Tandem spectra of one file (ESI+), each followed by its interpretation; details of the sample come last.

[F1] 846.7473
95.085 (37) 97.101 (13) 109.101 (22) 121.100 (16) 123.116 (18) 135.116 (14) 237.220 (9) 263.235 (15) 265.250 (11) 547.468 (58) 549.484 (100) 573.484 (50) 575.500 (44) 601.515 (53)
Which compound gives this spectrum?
Lipid: TG 50:3 (C53H96O6, [M+NH4]+). Only the total of carbons and double bonds is known. Elutes at 69.4 min.
Annotated peaks: 95.085 C7H11+; 97.101 C7H13+; 109.101 C8H13+; 121.100 C9H13+; 123.116 C9H15+; 135.116 C10H15+; 237.220 C16H29O+; 263.235 C18H31O+; 265.250 C18H33O+; 547.468 C35H63O4+; 549.484 C35H65O4+; 573.484 C37H65O4+; 575.500 C37H67O4+; 601.515 C39H69O4+

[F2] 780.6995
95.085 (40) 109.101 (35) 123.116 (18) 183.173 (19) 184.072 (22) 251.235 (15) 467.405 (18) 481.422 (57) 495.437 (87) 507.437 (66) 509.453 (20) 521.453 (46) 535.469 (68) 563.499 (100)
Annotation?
Level 3: TG 45:1 | C48H90O6 | [M+NH4]+. Elutes at 68.6 min.
Annotated peaks: 95.085 C7H11+; 109.101 C8H13+; 123.116 C9H15+; 183.173 C12H23O+; 251.235 C17H31O+; 467.405 C29H55O4+; 481.422 C30H57O4+; 495.437 C31H59O4+; 507.437 C32H59O4+; 509.453 C32H61O4+; 521.453 C33H61O4+; 535.469 C34H63O4+; 563.499 C36H67O4+

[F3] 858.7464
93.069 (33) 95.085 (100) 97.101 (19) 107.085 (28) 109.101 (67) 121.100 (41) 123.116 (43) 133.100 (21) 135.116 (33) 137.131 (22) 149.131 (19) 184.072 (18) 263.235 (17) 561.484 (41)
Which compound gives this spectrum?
triacylglycerol; TG 51:4; C54H96O6; [M+NH4]+. Sum composition; the individual chains are not resolved. Elutes at 69.1 min.
Annotated peaks: 93.069 C7H9+; 95.085 C7H11+; 97.101 C7H13+; 107.085 C8H11+; 109.101 C8H13+; 121.100 C9H13+; 123.116 C9H15+; 133.100 C10H13+; 135.116 C10H15+; 137.131 C10H17+; 149.131 C11H17+; 263.235 C18H31O+; 561.484 C36H65O4+

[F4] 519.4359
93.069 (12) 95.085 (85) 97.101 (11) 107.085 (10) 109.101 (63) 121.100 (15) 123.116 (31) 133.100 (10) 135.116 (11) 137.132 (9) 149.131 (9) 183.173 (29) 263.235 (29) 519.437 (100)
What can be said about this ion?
The ion is C33H59O4+. (p = 0.94). Elutes at 67.1 min.
Annotated peaks: 93.069 C7H9+; 95.085 C7H11+; 97.101 C7H13+; 107.085 C8H11+; 109.101 C8H13+; 121.100 C9H13+; 123.116 C9H15+; 133.100 C10H13+; 135.116 C10H15+; 137.132 C10H17+; 149.131 C11H17+; 183.173 C12H23O+; 263.235 C18H31O+; 519.437 C33H59O4+ precursor

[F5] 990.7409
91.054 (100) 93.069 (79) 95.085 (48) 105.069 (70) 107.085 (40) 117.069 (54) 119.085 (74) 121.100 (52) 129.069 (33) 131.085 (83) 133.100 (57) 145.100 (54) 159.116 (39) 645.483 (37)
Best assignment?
C65H100NO6+; most likely C65H96O6 as [M+NH4]+. No structure assigned. (p = 0.99). Elutes at 67.0 min.
Annotated peaks: 91.054 C7H7+; 93.069 C7H9+; 95.085 C7H11+; 105.069 C8H9+; 107.085 C8H11+; 117.069 C9H9+; 119.085 C9H11+; 121.100 C9H13+; 129.069 C10H9+; 131.085 C10H11+; 133.100 C10H13+; 145.100 C11H13+; 159.116 C12H15+; 645.483 C43H65O4+

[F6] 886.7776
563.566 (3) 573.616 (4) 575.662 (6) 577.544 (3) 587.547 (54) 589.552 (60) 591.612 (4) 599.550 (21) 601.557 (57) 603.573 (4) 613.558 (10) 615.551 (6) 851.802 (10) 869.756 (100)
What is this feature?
The ion is C56H104NO6+. (p = 0.95). Elutes at 69.8 min.
Annotated peaks: 589.552 C39H73O3+; 615.551 C37H75O6+; 869.756 C56H101O6+ (loss of NH3)

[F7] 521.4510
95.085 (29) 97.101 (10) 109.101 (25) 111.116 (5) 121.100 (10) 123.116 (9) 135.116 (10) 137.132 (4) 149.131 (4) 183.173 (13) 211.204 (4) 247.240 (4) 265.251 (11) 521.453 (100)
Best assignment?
The ion is C33H61O4+. (p = 1.00). Elutes at 68.1 min.
Annotated peaks: 95.085 C7H11+; 97.101 C7H13+; 109.101 C8H13+; 111.116 C8H15+; 121.100 C9H13+; 123.116 C9H15+; 135.116 C10H15+; 137.132 C10H17+; 149.131 C11H17+; 183.173 C12H23O+; 211.204 C14H27O+; 247.240 C18H31+; 265.251 C18H33O+; 521.453 C33H61O4+ precursor

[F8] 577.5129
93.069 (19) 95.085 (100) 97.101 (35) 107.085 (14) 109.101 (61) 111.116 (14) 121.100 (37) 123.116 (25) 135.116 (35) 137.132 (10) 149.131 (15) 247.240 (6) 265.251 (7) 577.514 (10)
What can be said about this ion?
C37H69O4+; most likely C37H70O5 as [M+H-H2O]+. No structure assigned. (p = 0.95). Elutes at 69.9 min.
Annotated peaks: 93.069 C7H9+; 95.085 C7H11+; 97.101 C7H13+; 107.085 C8H11+; 109.101 C8H13+; 111.116 C8H15+; 121.100 C9H13+; 123.116 C9H15+; 135.116 C10H15+; 137.132 C10H17+; 149.131 C11H17+; 247.240 C18H31+; 265.251 C18H33O+; 577.514 C37H69O4+ precursor

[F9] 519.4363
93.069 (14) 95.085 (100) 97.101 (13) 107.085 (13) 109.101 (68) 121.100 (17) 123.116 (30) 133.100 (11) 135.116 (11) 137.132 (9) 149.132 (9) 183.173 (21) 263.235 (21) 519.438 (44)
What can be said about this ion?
The ion is C33H59O4+. (p = 0.94). Elutes at 68.3 min.
Annotated peaks: 93.069 C7H9+; 95.085 C7H11+; 97.101 C7H13+; 107.085 C8H11+; 109.101 C8H13+; 121.100 C9H13+; 123.116 C9H15+; 133.100 C10H13+; 135.116 C10H15+; 137.132 C10H17+; 149.132 C11H17+; 183.173 C12H23O+; 263.235 C18H31O+; 519.438 C33H59O4+ precursor

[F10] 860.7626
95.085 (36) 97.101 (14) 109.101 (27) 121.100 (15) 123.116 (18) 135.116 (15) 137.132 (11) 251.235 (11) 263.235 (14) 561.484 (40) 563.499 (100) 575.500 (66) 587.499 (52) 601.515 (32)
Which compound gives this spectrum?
[M+NH4]+ of TG 51:3, C54H98O6 (rule-based lipid annotation). Elutes at 69.7 min.
Annotated peaks: 95.085 C7H11+; 97.101 C7H13+; 109.101 C8H13+; 121.100 C9H13+; 123.116 C9H15+; 135.116 C10H15+; 137.132 C10H17+; 251.235 C17H31O+; 263.235 C18H31O+; 561.484 C36H65O4+; 563.499 C36H67O4+; 575.500 C37H67O4+; 587.499 C38H67O4+; 601.515 C39H69O4+

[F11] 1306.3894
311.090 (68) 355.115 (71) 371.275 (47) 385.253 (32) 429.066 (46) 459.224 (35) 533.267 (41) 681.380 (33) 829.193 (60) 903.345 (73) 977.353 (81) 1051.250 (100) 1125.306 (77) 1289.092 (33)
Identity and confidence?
Not annotated. Elutes at 68.6 min.

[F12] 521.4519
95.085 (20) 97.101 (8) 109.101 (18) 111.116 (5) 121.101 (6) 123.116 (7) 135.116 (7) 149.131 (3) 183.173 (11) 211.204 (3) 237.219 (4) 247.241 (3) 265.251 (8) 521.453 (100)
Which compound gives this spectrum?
The ion is C33H61O4+. Likely class: Glycerolipids. (p = 1.00). Elutes at 66.8 min.
Annotated peaks: 95.085 C7H11+; 97.101 C7H13+; 109.101 C8H13+; 111.116 C8H15+; 121.101 C9H13+; 123.116 C9H15+; 135.116 C10H15+; 149.131 C11H17+; 183.173 C12H23O+; 211.204 C14H27O+; 237.219 C16H29O+; 247.241 C18H31+; 265.251 C18H33O+; 521.453 C33H61O4+ precursor

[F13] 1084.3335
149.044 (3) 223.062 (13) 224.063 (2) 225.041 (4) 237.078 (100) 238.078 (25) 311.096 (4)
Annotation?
Unassigned. Elutes at 66.8 min.

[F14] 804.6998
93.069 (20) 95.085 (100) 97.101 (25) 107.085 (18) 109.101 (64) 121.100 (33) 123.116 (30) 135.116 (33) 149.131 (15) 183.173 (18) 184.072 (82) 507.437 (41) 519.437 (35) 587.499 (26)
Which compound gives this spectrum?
[M+NH4]+ of TG 47:3, C50H90O6 (rule-based lipid annotation). Elutes at 67.8 min.
Annotated peaks: 93.069 C7H9+; 95.085 C7H11+; 97.101 C7H13+; 107.085 C8H11+; 109.101 C8H13+; 121.100 C9H13+; 123.116 C9H15+; 135.116 C10H15+; 149.131 C11H17+; 183.173 C12H23O+; 507.437 C32H59O4+; 519.437 C33H59O4+; 587.499 C38H67O4+

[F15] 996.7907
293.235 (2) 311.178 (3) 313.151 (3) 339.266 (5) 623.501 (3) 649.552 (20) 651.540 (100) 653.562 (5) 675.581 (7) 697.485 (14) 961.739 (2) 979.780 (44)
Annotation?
The ion is C65H106NO6+. (p = 0.99). Elutes at 68.9 min.
Annotated peaks: 339.266 C24H35O+; 649.552 C44H73O3+; 651.540 C39H73NO6+•; 653.562 C47H73O+; 675.581 C50H75+

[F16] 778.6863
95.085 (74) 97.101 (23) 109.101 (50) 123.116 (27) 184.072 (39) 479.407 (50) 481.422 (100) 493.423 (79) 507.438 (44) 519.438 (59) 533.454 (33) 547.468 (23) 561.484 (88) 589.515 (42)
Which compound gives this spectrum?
triacylglycerol; TG 45:2; C48H88O6; [M+NH4]+. Only the total of carbons and double bonds is known. Elutes at 67.6 min.
Annotated peaks: 95.085 C7H11+; 97.101 C7H13+; 109.101 C8H13+; 123.116 C9H15+; 479.407 C30H55O4+; 481.422 C30H57O4+; 493.423 C31H57O4+; 507.438 C32H59O4+; 519.438 C33H59O4+; 533.454 C34H61O4+; 547.468 C35H63O4+; 561.484 C36H65O4+; 589.515 C38H69O4+

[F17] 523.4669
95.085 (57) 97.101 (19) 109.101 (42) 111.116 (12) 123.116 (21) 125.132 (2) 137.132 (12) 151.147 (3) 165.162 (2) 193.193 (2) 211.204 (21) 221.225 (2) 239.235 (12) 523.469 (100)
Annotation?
The ion is C33H63O4+. (p = 0.96). Elutes at 66.8 min.
Annotated peaks: 95.085 C7H11+; 97.101 C7H13+; 109.101 C8H13+; 111.116 C8H15+; 123.116 C9H15+; 125.132 C9H17+; 137.132 C10H17+; 151.147 C11H19+; 193.193 C14H25+; 211.204 C14H27O+; 239.235 C16H31O+; 523.469 C33H63O4+ precursor

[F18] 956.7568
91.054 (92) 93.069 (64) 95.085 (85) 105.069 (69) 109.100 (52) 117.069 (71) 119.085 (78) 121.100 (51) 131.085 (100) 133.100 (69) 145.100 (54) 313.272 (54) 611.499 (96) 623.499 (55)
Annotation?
[M+NH4]+ of TG 59:11, C62H98O6 (rule-based lipid annotation). Elutes at 68.3 min.
Annotated peaks: 91.054 C7H7+; 93.069 C7H9+; 95.085 C7H11+; 105.069 C8H9+; 109.100 C8H13+; 117.069 C9H9+; 119.085 C9H11+; 121.100 C9H13+; 131.085 C10H11+; 133.100 C10H13+; 145.100 C11H13+; 313.272 C19H37O3+; 611.499 C40H67O4+; 623.499 C41H67O4+

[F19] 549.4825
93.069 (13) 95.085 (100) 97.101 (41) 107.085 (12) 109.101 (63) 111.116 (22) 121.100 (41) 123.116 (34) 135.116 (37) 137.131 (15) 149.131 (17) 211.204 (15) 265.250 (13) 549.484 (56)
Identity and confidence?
The ion is C35H65O4+. (p = 0.99). Elutes at 68.1 min.
Annotated peaks: 93.069 C7H9+; 95.085 C7H11+; 97.101 C7H13+; 107.085 C8H11+; 109.101 C8H13+; 111.116 C8H15+; 121.100 C9H13+; 123.116 C9H15+; 135.116 C10H15+; 137.131 C10H17+; 149.131 C11H17+; 211.204 C14H27O+; 265.250 C18H33O+; 549.484 C35H65O4+ precursor

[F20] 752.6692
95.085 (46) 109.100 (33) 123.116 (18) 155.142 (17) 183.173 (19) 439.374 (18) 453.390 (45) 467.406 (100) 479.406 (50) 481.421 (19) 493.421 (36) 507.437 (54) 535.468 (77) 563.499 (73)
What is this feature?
triacylglycerol; TG 43:1; C46H86O6; [M+NH4]+. Elutes at 67.6 min.
Annotated peaks: 95.085 C7H11+; 109.100 C8H13+; 123.116 C9H15+; 155.142 C10H19O+; 183.173 C12H23O+; 439.374 C27H51O4+; 453.390 C28H53O4+; 467.406 C29H55O4+; 479.406 C30H55O4+; 481.421 C30H57O4+; 493.421 C31H57O4+; 507.437 C32H59O4+; 535.468 C34H63O4+; 563.499 C36H67O4+

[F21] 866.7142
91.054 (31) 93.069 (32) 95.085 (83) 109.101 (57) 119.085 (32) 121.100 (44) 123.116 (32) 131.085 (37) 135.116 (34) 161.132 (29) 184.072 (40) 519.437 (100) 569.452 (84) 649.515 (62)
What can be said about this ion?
Lipid: TG 52:7 (C55H92O6, [M+NH4]+). Sum composition; the individual chains are not resolved. Elutes at 67.3 min.
Annotated peaks: 91.054 C7H7+; 93.069 C7H9+; 95.085 C7H11+; 109.101 C8H13+; 119.085 C9H11+; 121.100 C9H13+; 123.116 C9H15+; 131.085 C10H11+; 135.116 C10H15+; 161.132 C12H17+; 519.437 C33H59O4+; 569.452 C37H61O4+; 649.515 C43H69O4+

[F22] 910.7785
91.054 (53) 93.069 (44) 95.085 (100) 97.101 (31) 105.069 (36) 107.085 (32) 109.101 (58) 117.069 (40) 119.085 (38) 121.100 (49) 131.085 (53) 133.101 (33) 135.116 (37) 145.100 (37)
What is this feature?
[M+NH4]+ of TG 55:6, C58H100O6 (rule-based lipid annotation). Sum composition; the individual chains are not resolved. Elutes at 69.6 min.
Annotated peaks: 91.054 C7H7+; 93.069 C7H9+; 95.085 C7H11+; 97.101 C7H13+; 105.069 C8H9+; 107.085 C8H11+; 109.101 C8H13+; 117.069 C9H9+; 119.085 C9H11+; 121.100 C9H13+; 131.085 C10H11+; 133.101 C10H13+; 135.116 C10H15+; 145.100 C11H13+

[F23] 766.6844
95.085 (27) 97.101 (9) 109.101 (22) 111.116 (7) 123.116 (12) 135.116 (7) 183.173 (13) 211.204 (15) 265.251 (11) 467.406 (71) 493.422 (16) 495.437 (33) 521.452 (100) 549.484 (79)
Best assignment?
Lipid: TG 44:1 (C47H88O6, [M+NH4]+). Elutes at 67.9 min.
Annotated peaks: 95.085 C7H11+; 97.101 C7H13+; 109.101 C8H13+; 111.116 C8H15+; 123.116 C9H15+; 135.116 C10H15+; 183.173 C12H23O+; 211.204 C14H27O+; 265.251 C18H33O+; 467.406 C29H55O4+; 493.422 C31H57O4+; 495.437 C31H59O4+; 521.452 C33H61O4+; 549.484 C35H65O4+

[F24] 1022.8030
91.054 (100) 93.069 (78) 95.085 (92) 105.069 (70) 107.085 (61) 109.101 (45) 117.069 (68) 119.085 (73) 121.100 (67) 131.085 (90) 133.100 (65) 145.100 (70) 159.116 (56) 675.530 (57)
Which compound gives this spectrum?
The ion is C67H108NO6+. Likely class: Glycerolipids. (p = 0.99). Elutes at 68.6 min.
Annotated peaks: 91.054 C7H7+; 93.069 C7H9+; 95.085 C7H11+; 105.069 C8H9+; 107.085 C8H11+; 109.101 C8H13+; 117.069 C9H9+; 119.085 C9H11+; 121.100 C9H13+; 131.085 C10H11+; 133.100 C10H13+; 145.100 C11H13+; 159.116 C12H15+; 675.530 C45H71O4+

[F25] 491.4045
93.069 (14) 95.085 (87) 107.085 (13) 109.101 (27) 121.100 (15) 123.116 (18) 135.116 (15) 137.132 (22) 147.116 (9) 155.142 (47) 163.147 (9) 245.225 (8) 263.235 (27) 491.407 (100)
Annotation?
The ion is C31H55O4+. Likely class: Glycerolipids. (p = 0.98). Elutes at 67.2 min.
Annotated peaks: 93.069 C7H9+; 95.085 C7H11+; 107.085 C8H11+; 109.101 C8H13+; 121.100 C9H13+; 123.116 C9H15+; 135.116 C10H15+; 137.132 C10H17+; 147.116 C11H15+; 155.142 C10H19O+; 163.147 C12H19+; 245.225 C18H29+; 263.235 C18H31O+; 491.407 C31H55O4+ precursor

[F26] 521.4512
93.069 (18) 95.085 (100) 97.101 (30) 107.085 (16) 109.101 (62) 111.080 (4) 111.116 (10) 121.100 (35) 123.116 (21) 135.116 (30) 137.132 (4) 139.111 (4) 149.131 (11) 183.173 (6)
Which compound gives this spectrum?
The ion is C33H61O4+. Likely class: Glycerolipids. (p = 1.00). Elutes at 69.1 min.
Annotated peaks: 93.069 C7H9+; 95.085 C7H11+; 97.101 C7H13+; 107.085 C8H11+; 109.101 C8H13+; 111.080 C7H11O+; 111.116 C8H15+; 121.100 C9H13+; 123.116 C9H15+; 135.116 C10H15+; 149.131 C11H17+; 183.173 C12H23O+

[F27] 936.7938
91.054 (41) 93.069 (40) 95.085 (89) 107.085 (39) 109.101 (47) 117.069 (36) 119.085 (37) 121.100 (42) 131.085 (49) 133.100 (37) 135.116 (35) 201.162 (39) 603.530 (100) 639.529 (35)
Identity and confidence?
The ion is C60H106NO6+. (p = 1.00). Elutes at 69.8 min.
Annotated peaks: 91.054 C7H7+; 93.069 C7H9+; 95.085 C7H11+; 107.085 C8H11+; 109.101 C8H13+; 117.069 C9H9+; 119.085 C9H11+; 121.100 C9H13+; 131.085 C10H11+; 133.100 C10H13+; 135.116 C10H15+; 201.162 C15H21+; 603.530 C39H71O4+; 639.529 C42H71O4+

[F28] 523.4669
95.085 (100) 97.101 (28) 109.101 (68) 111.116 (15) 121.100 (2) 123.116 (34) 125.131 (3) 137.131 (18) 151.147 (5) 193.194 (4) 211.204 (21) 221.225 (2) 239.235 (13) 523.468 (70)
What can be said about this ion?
The ion is C33H63O4+. Likely class: Glycerolipids. (p = 0.96). Elutes at 68.0 min.
Annotated peaks: 95.085 C7H11+; 97.101 C7H13+; 109.101 C8H13+; 111.116 C8H15+; 123.116 C9H15+; 137.131 C10H17+; 151.147 C11H19+; 193.194 C14H25+; 211.204 C14H27O+; 239.235 C16H31O+; 523.468 C33H63O4+ precursor

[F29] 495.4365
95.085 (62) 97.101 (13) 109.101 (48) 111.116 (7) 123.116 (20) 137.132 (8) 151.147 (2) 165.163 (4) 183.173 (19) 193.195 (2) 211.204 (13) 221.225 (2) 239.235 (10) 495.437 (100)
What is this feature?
The ion is C31H59O4+. (p = 0.98). Elutes at 69.0 min.
Annotated peaks: 95.085 C7H11+; 97.101 C7H13+; 109.101 C8H13+; 111.116 C8H15+; 123.116 C9H15+; 137.132 C10H17+; 165.163 C12H21+; 183.173 C12H23O+; 211.204 C14H27O+; 239.235 C16H31O+; 495.437 C31H59O4+ precursor

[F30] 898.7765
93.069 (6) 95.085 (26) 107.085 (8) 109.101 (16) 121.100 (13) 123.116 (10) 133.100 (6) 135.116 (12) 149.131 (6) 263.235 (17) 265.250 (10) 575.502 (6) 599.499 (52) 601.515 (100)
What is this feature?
triacylglycerol; TG 54:5; C57H100O6; [M+NH4]+. Elutes at 69.6 min.
Annotated peaks: 93.069 C7H9+; 95.085 C7H11+; 107.085 C8H11+; 109.101 C8H13+; 121.100 C9H13+; 123.116 C9H15+; 133.100 C10H13+; 135.116 C10H15+; 149.131 C11H17+; 263.235 C18H31O+; 265.250 C18H33O+; 575.502 C37H67O4+; 599.499 C39H67O4+; 601.515 C39H69O4+

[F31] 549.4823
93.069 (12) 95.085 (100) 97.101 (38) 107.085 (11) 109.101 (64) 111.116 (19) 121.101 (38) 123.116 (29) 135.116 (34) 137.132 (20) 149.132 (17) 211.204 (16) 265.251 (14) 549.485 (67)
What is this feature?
The ion is C35H65O4+. (p = 0.99). Elutes at 66.9 min.
Annotated peaks: 93.069 C7H9+; 95.085 C7H11+; 97.101 C7H13+; 107.085 C8H11+; 109.101 C8H13+; 111.116 C8H15+; 121.101 C9H13+; 123.116 C9H15+; 135.116 C10H15+; 137.132 C10H17+; 149.132 C11H17+; 211.204 C14H27O+; 265.251 C18H33O+; 549.485 C35H65O4+ precursor

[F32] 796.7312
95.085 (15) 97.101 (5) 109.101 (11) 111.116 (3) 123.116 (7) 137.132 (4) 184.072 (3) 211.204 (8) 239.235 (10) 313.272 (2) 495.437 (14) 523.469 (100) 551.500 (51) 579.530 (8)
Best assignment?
Lipid: TG 46:0 (C49H94O6, [M+NH4]+). Sum composition; the individual chains are not resolved. Elutes at 69.9 min.
Annotated peaks: 95.085 C7H11+; 97.101 C7H13+; 109.101 C8H13+; 123.116 C9H15+; 211.204 C14H27O+; 239.235 C16H31O+; 495.437 C31H59O4+; 523.469 C33H63O4+; 551.500 C35H67O4+; 579.530 C37H71O4+

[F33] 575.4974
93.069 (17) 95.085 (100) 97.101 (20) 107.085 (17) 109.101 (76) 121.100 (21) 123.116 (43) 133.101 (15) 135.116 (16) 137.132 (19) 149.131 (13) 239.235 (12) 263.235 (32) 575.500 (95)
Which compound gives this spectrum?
C37H67O4+; most likely C37H68O5 as [M+H-H2O]+. No structure assigned. (p = 0.95). Elutes at 67.2 min.
Annotated peaks: 93.069 C7H9+; 95.085 C7H11+; 97.101 C7H13+; 107.085 C8H11+; 109.101 C8H13+; 121.100 C9H13+; 123.116 C9H15+; 133.101 C10H13+; 135.116 C10H15+; 137.132 C10H17+; 149.131 C11H17+; 239.235 C16H31O+; 263.235 C18H31O+; 575.500 C37H67O4+ precursor

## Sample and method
Sample origin: Mus musculus
Strain: C57BL/6J
Method: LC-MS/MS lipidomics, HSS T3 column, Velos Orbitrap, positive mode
Material: lung
Study: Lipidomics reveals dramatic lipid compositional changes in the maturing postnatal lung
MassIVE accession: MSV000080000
